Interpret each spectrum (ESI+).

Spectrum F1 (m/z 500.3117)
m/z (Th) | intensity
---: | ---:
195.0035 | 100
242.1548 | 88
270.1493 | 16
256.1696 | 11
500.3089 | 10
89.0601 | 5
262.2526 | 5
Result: Not annotated. Elutes at 13.4 min.

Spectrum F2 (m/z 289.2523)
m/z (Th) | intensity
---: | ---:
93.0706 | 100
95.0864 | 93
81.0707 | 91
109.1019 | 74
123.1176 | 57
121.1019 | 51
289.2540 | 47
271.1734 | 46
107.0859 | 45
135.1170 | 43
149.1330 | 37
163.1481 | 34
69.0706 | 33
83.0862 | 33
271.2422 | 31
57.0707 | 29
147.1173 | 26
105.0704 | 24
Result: The ion is C20H33O+. Estimated probability 1.00. Elutes at 13.9 min.
Peaks:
57.0707: C4H9+
69.0706: C5H9+
81.0707: C6H9+
83.0862: C6H11+
93.0706: C7H9+ (C13H24O lost)
95.0864: C7H11+ (C13H22O lost)
105.0704: C8H9+ (C12H24O lost)
107.0859: C8H11+ (C12H22O lost)
109.1019: C8H13+ (C12H20O lost)
121.1019: C9H13+ (C11H20O lost)
123.1176: C9H15+ (C11H18O lost)
135.1170: C10H15+ (C10H18O lost)
147.1173: C11H15+ (C9H18O lost)
149.1330: C11H17+ (C9H16O lost)
163.1481: C12H19+ (C8H14O lost)
289.2540: C20H33O+ (precursor)

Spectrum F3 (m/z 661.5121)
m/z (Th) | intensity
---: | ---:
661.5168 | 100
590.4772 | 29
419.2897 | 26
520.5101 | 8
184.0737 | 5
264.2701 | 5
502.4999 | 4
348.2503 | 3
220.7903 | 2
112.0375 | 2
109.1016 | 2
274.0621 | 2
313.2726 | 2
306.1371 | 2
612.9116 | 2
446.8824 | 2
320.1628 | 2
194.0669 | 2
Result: Unassigned. Elutes at 13.6 min.

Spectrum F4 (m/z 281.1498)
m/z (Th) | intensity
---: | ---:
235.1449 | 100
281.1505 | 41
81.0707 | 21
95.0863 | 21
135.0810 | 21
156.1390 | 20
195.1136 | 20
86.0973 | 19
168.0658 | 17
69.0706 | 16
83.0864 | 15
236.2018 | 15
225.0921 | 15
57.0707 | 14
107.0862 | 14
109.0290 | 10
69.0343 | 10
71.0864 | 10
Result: Best ion formula, uncertain: C14H21N2O4+. Likely class: Carboxylic acids and derivatives. Estimated probability 0.64. Elutes at 13.4 min.
Peaks:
57.0707: C4H9+
69.0343: C4H5O+
69.0706: C5H9+
71.0864: C5H11+
81.0707: C6H9+
83.0864: C6H11+ (C8H10N2O4 lost)
86.0973: C5H12N+ (C9H9NO4 lost)
95.0863: C7H11+ (C7H10N2O4 lost)
107.0862: C8H11+ (C6H10N2O4 lost)
109.0290: C6H5O2+ (C8H16N2O2 lost)
135.0810: C9H11O+ (C5H10N2O3 lost)
156.1390: C9H18NO+ (C5H3NO3 lost)
168.0658: C8H10NO3+ (C6H11NO lost)
195.1136: C10H15N2O2+ (C4H6O2 lost)
235.1449: C13H19N2O2+ (CH2O2 lost)
281.1505: C14H21N2O4+ (precursor)
Chance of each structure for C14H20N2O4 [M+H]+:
CCC(C)C(N=Cc1c(CO)cnc(C)c1O)C(=O)O 0.30
2-[(2-amino-5-methoxybenzoyl)amino]-3-methylpentanoic acid, CCC(C)C(NC(=O)c1cc(OC)ccc1N)C(=O)O 0.05
CCC(C)C(NC(=O)c1noc2c1CCCC2)C(=O)O 0.04
CCC(C)C(NC(=O)c1cc(C(C)=O)cn1C)C(=O)O 0.04
CCC(C)C(NC(=O)c1c(C)cc(C)[nH]c1=O)C(=O)O 0.03
none of these 0.54

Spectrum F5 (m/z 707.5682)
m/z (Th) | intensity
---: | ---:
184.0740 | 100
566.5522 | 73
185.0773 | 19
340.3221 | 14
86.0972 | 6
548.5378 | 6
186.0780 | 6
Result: The ion is C38H80N2O7P+. Estimated probability 0.92. Elutes at 13.8 min.
Peaks:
86.0972: C5H12N+
184.0740: C5H15NO4P+
340.3221: C21H42NO2+
566.5522: C36H72NO3+ (C2H8NO4P lost)

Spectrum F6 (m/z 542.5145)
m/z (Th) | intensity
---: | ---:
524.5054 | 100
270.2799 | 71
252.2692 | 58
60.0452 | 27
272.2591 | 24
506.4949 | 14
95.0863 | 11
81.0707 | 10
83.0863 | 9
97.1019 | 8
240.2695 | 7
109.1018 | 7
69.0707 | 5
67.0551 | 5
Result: Likely formula C33H67NO4 ([M+H]+, ion C33H68NO4+). Likely class: Sphingolipids. Estimated probability 0.98. Elutes at 13.5 min.
Peaks:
60.0452: C2H6NO+
67.0551: C5H7+
69.0707: C5H9+
81.0707: C6H9+
83.0863: C6H11+
95.0863: C7H11+
97.1019: C7H13+
109.1018: C8H13+
240.2695: C16H34N+
252.2692: C17H34N+
270.2799: C17H36NO+
272.2591: C16H34NO2+
506.4949: C33H64NO2+ (2 H2O lost)
524.5054: C33H66NO3+ (H2O lost)

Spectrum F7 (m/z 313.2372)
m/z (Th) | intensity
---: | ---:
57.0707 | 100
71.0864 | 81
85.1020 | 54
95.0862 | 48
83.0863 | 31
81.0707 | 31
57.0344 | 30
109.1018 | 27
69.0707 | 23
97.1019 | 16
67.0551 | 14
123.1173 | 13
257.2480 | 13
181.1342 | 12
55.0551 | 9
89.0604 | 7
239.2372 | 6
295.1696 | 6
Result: The ion is C18H33O4+. Estimated probability 0.95. Elutes at 13.4 min.
Peaks:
55.0551: C4H7+
57.0344: C3H5O+
57.0707: C4H9+
67.0551: C5H7+
69.0707: C5H9+
71.0864: C5H11+
81.0707: C6H9+
83.0863: C6H11+
85.1020: C6H13+
95.0862: C7H11+
97.1019: C7H13+
109.1018: C8H13+
123.1173: C9H15+ (C9H18O4 lost)
239.2372: C16H31O+ (C2H2O3 lost)
257.2480: C16H33O2+ (C2O2 lost)

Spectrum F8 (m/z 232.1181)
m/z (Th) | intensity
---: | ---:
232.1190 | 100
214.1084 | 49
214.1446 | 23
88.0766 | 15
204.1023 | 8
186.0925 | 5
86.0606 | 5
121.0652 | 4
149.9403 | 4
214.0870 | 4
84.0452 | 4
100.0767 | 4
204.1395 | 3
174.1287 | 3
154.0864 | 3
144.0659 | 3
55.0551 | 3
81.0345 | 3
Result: The ion is C10H18NO5+. Estimated probability 0.99. Elutes at 13.8 min.
Peaks:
55.0551: C4H7+ (C6H11NO5 lost)
81.0345: C5H5O+ (C5H13NO4 lost)
84.0452: C4H6NO+ (C6H12O4 lost)
86.0606: C4H8NO+ (C6H10O4 lost)
88.0766: C4H10NO+ (C6H8O4 lost)
100.0767: C5H10NO+ (C5H8O4 lost)
121.0652: C8H9O+ (C2H9NO4 lost)
144.0659: C6H10NO3+ (C4H8O2 lost)
154.0864: C8H12NO2+ (C2H6O3 lost)
214.1084: C10H16NO4+ (H2O lost)
232.1190: C10H18NO5+ (precursor)

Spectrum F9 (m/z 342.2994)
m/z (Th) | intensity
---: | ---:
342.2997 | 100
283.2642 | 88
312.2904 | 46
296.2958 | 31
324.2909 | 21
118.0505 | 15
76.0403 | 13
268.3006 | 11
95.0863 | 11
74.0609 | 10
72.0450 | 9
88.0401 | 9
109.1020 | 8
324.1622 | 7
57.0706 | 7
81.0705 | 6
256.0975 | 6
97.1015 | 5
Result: Unknown. Elutes at 13.7 min.

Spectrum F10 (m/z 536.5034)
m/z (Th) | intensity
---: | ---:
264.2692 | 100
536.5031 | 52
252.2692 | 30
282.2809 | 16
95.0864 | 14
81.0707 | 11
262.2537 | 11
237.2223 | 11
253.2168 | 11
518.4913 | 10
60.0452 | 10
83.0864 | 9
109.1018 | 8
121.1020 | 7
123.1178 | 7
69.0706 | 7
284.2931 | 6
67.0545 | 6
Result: Cer 18:1;O2/16:1, C34H65NO3, [M+H]+; ceramide by its class-specific fragments. Elutes at 13.9 min.
Peaks:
60.0452: C2H6NO+
67.0545: C5H7+
69.0706: C5H9+
81.0707: C6H9+
83.0864: C6H11+
95.0864: C7H11+
109.1018: C8H13+
121.1020: C9H13+
123.1178: C9H15+
237.2223: C16H29O+
252.2692: C17H34N+
253.2168: C16H29O2+
262.2537: C18H32N+
264.2692: C18H34N+
282.2809: C18H36NO+
536.5031: C34H66NO3+ (precursor)

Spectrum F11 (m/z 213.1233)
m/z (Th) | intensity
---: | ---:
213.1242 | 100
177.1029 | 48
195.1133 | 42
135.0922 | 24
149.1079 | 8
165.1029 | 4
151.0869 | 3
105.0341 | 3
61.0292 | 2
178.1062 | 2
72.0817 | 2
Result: Likely formula C10H16N2O3 ([M+H]+, ion C10H17N2O3+). Likely class: Diazines. Estimated probability 0.98. Elutes at 13.7 min.
Peaks:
61.0292: C2H5O2+ (C8H12N2O lost)
72.0817: C4H10N+ (C6H7NO3 lost)
105.0341: C7H5O+ (C3H12N2O2 lost)
135.0922: C8H11N2+ (C2H6O3 lost)
149.1079: C9H13N2+ (CH2O2 + H2O lost)
151.0869: C8H11N2O+ (C2H6O2 lost)
165.1029: C9H13N2O+ (CH4O2 lost)
177.1029: C10H13N2O+ (2 H2O lost)
195.1133: C10H15N2O2+ (H2O lost)
213.1242: C10H17N2O3+ (precursor)
Chance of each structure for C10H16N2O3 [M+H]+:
Cc1cnc(C)c(CC(O)C(O)CO)n1 (in silico) 0.08
4-(5,6-dimethylpyrazin-2-yl)butane-1,2,3-triol, Cc1ncc(CC(O)C(O)CO)nc1C 0.07
Cc1cnc(CC(O)C(O)CO)c(C)n1 (in silico) 0.04
none of these 0.81

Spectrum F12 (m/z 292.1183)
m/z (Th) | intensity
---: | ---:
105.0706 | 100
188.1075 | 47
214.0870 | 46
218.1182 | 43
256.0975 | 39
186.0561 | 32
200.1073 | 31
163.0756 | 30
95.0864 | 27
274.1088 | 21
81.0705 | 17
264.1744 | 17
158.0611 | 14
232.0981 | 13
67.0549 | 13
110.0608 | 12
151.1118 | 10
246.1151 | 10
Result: Likely formula C15H17NO5 ([M+H]+, ion C15H18NO5+). Estimated probability 0.81. Elutes at 13.8 min.
Peaks:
67.0549: C5H7+
81.0705: C6H9+
95.0864: C7H11+ (C8H7NO5 lost)
105.0706: C8H9+ (C7H9NO5 lost)
110.0608: C6H8NO+ (C9H10O4 lost)
151.1118: C10H15O+ (C5H3NO4 lost)
158.0611: C10H8NO+ (C5H10O4 lost)
163.0756: C10H11O2+ (C5H7NO3 lost)
186.0561: C11H8NO2+ (C4H10O3 lost)
188.1075: C12H14NO+ (C3H4O4 lost)
200.1073: C13H14NO+ (C2H4O4 lost)
214.0870: C13H12NO2+ (C2H6O3 lost)
218.1182: C13H16NO2+ (C2H2O3 lost)
232.0981: C13H14NO3+ (C2H4O2 lost)
256.0975: C15H14NO3+ (2 H2O lost)
274.1088: C15H16NO4+ (H2O lost)

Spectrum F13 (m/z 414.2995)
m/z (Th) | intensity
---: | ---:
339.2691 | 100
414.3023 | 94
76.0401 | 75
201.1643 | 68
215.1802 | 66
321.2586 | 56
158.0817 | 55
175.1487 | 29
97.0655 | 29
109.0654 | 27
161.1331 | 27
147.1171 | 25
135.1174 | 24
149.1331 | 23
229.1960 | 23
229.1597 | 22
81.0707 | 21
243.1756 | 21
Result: The ion is C26H40NO3+. Likely class: Steroids and steroid derivatives. Estimated probability 1.00. Elutes at 13.9 min.
Peaks:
76.0401: C2H6NO2+
81.0707: C6H9+
97.0655: C6H9O+
109.0654: C7H9O+
135.1174: C10H15+
147.1171: C11H15+
149.1331: C11H17+
158.0817: C7H12NO3+
161.1331: C12H17+
175.1487: C13H19+
201.1643: C15H21+
215.1802: C16H23+ (C10H17NO3 lost)
229.1597: C16H21O+ (C10H19NO2 lost)
229.1960: C17H25+ (C9H15NO3 lost)
243.1756: C17H23O+ (C9H17NO2 lost)
321.2586: C24H33+ (C2H7NO3 lost)
339.2691: C24H35O+ (C2H5NO2 lost)
414.3023: C26H40NO3+ (precursor)

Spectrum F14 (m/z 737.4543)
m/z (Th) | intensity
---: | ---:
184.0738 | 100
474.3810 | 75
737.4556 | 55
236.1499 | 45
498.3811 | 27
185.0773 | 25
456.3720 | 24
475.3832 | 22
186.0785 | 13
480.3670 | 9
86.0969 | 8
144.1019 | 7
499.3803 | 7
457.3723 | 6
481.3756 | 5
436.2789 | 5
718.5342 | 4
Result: Not annotated. Elutes at 13.6 min.

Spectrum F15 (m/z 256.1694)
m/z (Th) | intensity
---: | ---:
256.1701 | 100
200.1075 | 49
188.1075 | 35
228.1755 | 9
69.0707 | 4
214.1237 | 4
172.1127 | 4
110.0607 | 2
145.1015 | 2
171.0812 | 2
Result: The ion is C17H22NO+. Estimated probability 0.99. Elutes at 13.6 min.
Peaks:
69.0707: C5H9+ (C12H13NO lost)
110.0607: C6H8NO+ (C11H14 lost)
145.1015: C11H13+ (C6H9NO lost)
171.0812: C12H11O+ (C5H11N lost)
172.1127: C12H14N+ (C5H8O lost)
188.1075: C12H14NO+ (C5H8 lost)
200.1075: C13H14NO+ (C4H8 lost)
214.1237: C14H16NO+ (C3H6 lost)
228.1755: C16H22N+ (CO lost)
256.1701: C17H22NO+ (precursor)

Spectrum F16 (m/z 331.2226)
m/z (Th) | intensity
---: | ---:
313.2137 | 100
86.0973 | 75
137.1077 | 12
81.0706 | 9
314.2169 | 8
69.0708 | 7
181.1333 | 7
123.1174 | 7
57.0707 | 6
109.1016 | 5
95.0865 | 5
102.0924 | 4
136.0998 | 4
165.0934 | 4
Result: Formula only (level 4): C16H30N2O5, [M+H]+. Elutes at 13.8 min.
Peaks:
57.0707: C4H9+
69.0708: C5H9+
81.0706: C6H9+
86.0973: C5H12N+
95.0865: C7H11+
102.0924: C5H12NO+
109.1016: C8H13+
123.1174: C9H15+
137.1077: C8H13N2+ (C8H18O5 lost)
313.2137: C16H29N2O4+ (H2O lost)

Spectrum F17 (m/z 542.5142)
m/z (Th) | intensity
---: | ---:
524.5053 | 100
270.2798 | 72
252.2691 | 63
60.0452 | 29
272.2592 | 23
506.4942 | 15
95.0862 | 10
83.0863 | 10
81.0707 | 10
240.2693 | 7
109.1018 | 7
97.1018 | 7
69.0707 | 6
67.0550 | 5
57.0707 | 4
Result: Likely formula C33H67NO4 ([M+H]+, ion C33H68NO4+). Likely class: Sphingolipids. Estimated probability 0.98. Elutes at 13.8 min.
Peaks:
57.0707: C4H9+
60.0452: C2H6NO+
67.0550: C5H7+
69.0707: C5H9+
81.0707: C6H9+
83.0863: C6H11+
95.0862: C7H11+
97.1018: C7H13+
109.1018: C8H13+
240.2693: C16H34N+
252.2691: C17H34N+
270.2798: C17H36NO+
272.2592: C16H34NO2+
506.4942: C33H64NO2+ (2 H2O lost)
524.5053: C33H66NO3+ (H2O lost)

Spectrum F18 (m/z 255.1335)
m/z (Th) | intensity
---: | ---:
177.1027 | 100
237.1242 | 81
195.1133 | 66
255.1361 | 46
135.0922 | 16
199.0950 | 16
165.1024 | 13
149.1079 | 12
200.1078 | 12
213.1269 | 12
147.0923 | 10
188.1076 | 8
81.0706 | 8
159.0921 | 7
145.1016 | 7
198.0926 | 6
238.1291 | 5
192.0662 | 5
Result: Likely formula C12H18N2O4 ([M+H]+, ion C12H19N2O4+). Estimated probability 0.93. Elutes at 13.5 min.
Peaks:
81.0706: C6H9+ (C6H10N2O4 lost)
135.0922: C8H11N2+ (C4H8O4 lost)
145.1016: C11H13+ (CH6N2O4 lost)
147.0923: C9H11N2+ (C3H8O4 lost)
149.1079: C9H13N2+ (C3H6O4 lost)
159.0921: C10H11N2+ (C2H8O4 lost)
165.1024: C9H13N2O+ (C3H6O3 lost)
177.1027: C10H13N2O+ (C2H6O3 lost)
192.0662: C10H10NO3+ (C2H9NO lost)
195.1133: C10H15N2O2+ (C2H4O2 lost)
237.1242: C12H17N2O3+ (H2O lost)
255.1361: C12H19N2O4+ (precursor)

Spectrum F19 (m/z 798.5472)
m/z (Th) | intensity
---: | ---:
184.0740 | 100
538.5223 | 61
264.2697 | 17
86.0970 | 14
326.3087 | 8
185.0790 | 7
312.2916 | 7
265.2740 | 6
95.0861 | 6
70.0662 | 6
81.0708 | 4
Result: Likely formula C40H80NO12P ([M+H]+, ion C40H81NO12P+). Likely class: Sphingolipids. Estimated probability 0.92. Elutes at 13.8 min.
Peaks:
70.0662: C4H8N+
81.0708: C6H9+
86.0970: C5H12N+
95.0861: C7H11+
184.0740: C5H15NO4P+
264.2697: C18H34N+
312.2916: C19H38NO2+
538.5223: C34H68NO3+

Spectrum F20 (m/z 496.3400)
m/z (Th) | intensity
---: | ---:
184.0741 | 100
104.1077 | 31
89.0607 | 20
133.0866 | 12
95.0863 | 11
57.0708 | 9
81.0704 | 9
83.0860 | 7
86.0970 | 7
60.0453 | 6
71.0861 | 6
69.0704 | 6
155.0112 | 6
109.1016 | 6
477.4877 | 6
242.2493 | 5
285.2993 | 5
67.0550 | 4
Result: Lipid: LPC 16:0 (C24H50NO7P, [M+H]+). Elutes at 13.8 min.
Peaks:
57.0708: C4H9+
60.0453: C2H6NO+
67.0550: C5H7+
69.0704: C5H9+
71.0861: C5H11+
81.0704: C6H9+
83.0860: C6H11+
86.0970: C5H12N+
95.0863: C7H11+
104.1077: C5H14NO+
109.1016: C8H13+
155.0112: C3H8O5P+
184.0741: C5H15NO4P+
242.2493: C15H32NO+

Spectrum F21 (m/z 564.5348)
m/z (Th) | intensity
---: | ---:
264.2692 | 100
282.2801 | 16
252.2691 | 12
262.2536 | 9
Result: Lipid: Cer 18:1;O2/18:1 (C36H69NO3, [M+H]+). Elutes at 13.7 min.
Peaks:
252.2691: C17H34N+
262.2536: C18H32N+
264.2692: C18H34N+
282.2801: C18H36NO+

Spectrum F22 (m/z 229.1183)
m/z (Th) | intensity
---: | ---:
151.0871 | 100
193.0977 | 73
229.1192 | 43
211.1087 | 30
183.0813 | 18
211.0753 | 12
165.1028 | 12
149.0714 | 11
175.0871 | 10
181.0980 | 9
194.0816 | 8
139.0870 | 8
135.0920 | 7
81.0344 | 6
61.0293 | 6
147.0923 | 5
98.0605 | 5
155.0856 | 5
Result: Likely formula C10H16N2O4 ([M+H]+, ion C10H17N2O4+). Likely class: Diazines. Estimated probability 0.99. Elutes at 13.6 min.
Peaks:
61.0293: C2H5O2+ (C8H12N2O2 lost)
81.0344: C5H5O+ (C5H12N2O3 lost)
98.0605: C5H8NO+ (C5H9NO3 lost)
135.0920: C8H11N2+ (C2H6O4 lost)
139.0870: C7H11N2O+ (C3H6O3 lost)
147.0923: C9H11N2+ (CH6O4 lost)
149.0714: C8H9N2O+ (C2H8O3 lost)
151.0871: C8H11N2O+ (C2H6O3 lost)
165.1028: C9H13N2O+ (CH2O2 + H2O lost)
175.0871: C10H11N2O+ (3 H2O lost)
181.0980: C9H13N2O2+ (CH4O2 lost)
193.0977: C10H13N2O2+ (2 H2O lost)
194.0816: C10H12NO3+ (H2O + NH3 lost)
211.1087: C10H15N2O3+ (H2O lost)
229.1192: C10H17N2O4+ (precursor)

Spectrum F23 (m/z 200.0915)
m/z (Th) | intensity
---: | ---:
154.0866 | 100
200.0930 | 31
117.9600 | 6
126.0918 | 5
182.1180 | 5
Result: The ion is C9H14NO4+. Likely class: Carboxylic acids and derivatives. Estimated probability 1.00. Elutes at 13.9 min.
Peaks:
126.0918: C7H12NO+ (C2H2O3 lost)
154.0866: C8H12NO2+ (CH2O2 lost)
200.0930: C9H14NO4+ (precursor)

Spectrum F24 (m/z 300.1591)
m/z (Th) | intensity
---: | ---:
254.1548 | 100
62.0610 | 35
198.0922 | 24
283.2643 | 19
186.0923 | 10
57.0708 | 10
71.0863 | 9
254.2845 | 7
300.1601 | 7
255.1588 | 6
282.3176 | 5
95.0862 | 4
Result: The ion is C18H22NO3+. Estimated probability 0.98. Elutes at 13.4 min.
Peaks:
57.0708: C4H9+
62.0610: C2H8NO+
71.0863: C5H11+
95.0862: C7H11+
186.0923: C12H12NO+ (C6H10O2 lost)
198.0922: C13H12NO+ (C5H10O2 lost)
254.1548: C17H20NO+ (CH2O2 lost)
300.1601: C18H22NO3+ (precursor)

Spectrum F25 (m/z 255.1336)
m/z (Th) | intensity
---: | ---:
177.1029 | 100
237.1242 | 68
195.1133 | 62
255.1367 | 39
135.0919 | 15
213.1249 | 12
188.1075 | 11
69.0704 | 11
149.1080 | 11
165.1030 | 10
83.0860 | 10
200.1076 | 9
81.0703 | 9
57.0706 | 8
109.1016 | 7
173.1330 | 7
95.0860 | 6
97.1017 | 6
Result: Likely formula C12H18N2O4 ([M+H]+, ion C12H19N2O4+). Estimated probability 0.95. Elutes at 13.9 min.
Peaks:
57.0706: C4H9+ (C8H10N2O4 lost)
69.0704: C5H9+ (C7H10N2O4 lost)
81.0703: C6H9+ (C6H10N2O4 lost)
83.0860: C6H11+ (C6H8N2O4 lost)
95.0860: C7H11+ (C5H8N2O4 lost)
97.1017: C7H13+ (C5H6N2O4 lost)
109.1016: C8H13+ (C4H6N2O4 lost)
135.0919: C8H11N2+ (C4H8O4 lost)
149.1080: C9H13N2+ (C3H6O4 lost)
165.1030: C9H13N2O+ (C3H6O3 lost)
177.1029: C10H13N2O+ (C2H6O3 lost)
195.1133: C10H15N2O2+ (C2H4O2 lost)
213.1249: C10H17N2O3+ (C2H2O lost)
237.1242: C12H17N2O3+ (H2O lost)
255.1367: C12H19N2O4+ (precursor)

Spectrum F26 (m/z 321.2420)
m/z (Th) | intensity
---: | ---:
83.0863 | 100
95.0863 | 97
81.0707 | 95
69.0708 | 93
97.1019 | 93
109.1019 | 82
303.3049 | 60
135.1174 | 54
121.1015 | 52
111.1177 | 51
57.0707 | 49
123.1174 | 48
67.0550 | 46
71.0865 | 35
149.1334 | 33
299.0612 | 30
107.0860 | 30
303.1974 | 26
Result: The ion is C20H33O3+. Estimated probability 0.96. Elutes at 13.6 min.
Peaks:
57.0707: C4H9+
67.0550: C5H7+
69.0708: C5H9+
71.0865: C5H11+
81.0707: C6H9+
83.0863: C6H11+
95.0863: C7H11+
97.1019: C7H13+
107.0860: C8H11+
109.1019: C8H13+
111.1177: C8H15+
121.1015: C9H13+
123.1174: C9H15+ (C11H18O3 lost)
135.1174: C10H15+ (C10H18O3 lost)
149.1334: C11H17+ (C9H16O3 lost)

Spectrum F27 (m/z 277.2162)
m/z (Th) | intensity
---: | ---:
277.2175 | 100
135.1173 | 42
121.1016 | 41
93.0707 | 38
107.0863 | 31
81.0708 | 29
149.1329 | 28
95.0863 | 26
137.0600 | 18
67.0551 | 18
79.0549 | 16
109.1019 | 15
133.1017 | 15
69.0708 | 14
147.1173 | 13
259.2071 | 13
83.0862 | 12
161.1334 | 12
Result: The ion is C18H29O2+. Estimated probability 1.00. Elutes at 13.8 min.
Peaks:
67.0551: C5H7+
69.0708: C5H9+
79.0549: C6H7+ (C12H22O2 lost)
81.0708: C6H9+ (C12H20O2 lost)
83.0862: C6H11+ (C12H18O2 lost)
93.0707: C7H9+ (C11H20O2 lost)
95.0863: C7H11+ (C11H18O2 lost)
107.0863: C8H11+ (C10H18O2 lost)
109.1019: C8H13+ (C10H16O2 lost)
121.1016: C9H13+ (C9H16O2 lost)
133.1017: C10H13+ (C8H16O2 lost)
135.1173: C10H15+ (C8H14O2 lost)
137.0600: C8H9O2+ (C10H20 lost)
147.1173: C11H15+ (C7H14O2 lost)
149.1329: C11H17+ (C7H12O2 lost)
161.1334: C12H17+ (C6H12O2 lost)
259.2071: C18H27O+ (H2O lost)
277.2175: C18H29O2+ (precursor)

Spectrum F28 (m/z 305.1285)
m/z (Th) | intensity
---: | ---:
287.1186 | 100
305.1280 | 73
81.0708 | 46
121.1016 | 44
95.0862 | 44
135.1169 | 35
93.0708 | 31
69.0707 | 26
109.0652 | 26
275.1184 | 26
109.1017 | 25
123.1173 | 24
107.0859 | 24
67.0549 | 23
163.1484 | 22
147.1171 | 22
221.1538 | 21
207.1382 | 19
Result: Unknown. Elutes at 13.5 min.

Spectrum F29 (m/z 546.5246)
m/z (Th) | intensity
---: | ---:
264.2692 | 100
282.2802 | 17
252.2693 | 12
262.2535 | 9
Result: Fragments are those of a ceramide. Mass fits Cer 18:1;O2/18:1, C36H69NO3, as [M+H-H2O]+. Elutes at 13.7 min.
Peaks:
252.2693: C17H34N+
262.2535: C18H32N+
264.2692: C18H34N+
282.2802: C18H36NO+

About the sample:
Source given for the study: cereal vinegar sediment (food)
Acquired on: Q Exactive HF-X
Sample: method: positive mode, HSS T3, Q Exactive HF-X; extract: 80% methanol; material: cereal vinegar sediment
Data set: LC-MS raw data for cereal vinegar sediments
Tags: cereal vinegar sediment, LC-MS
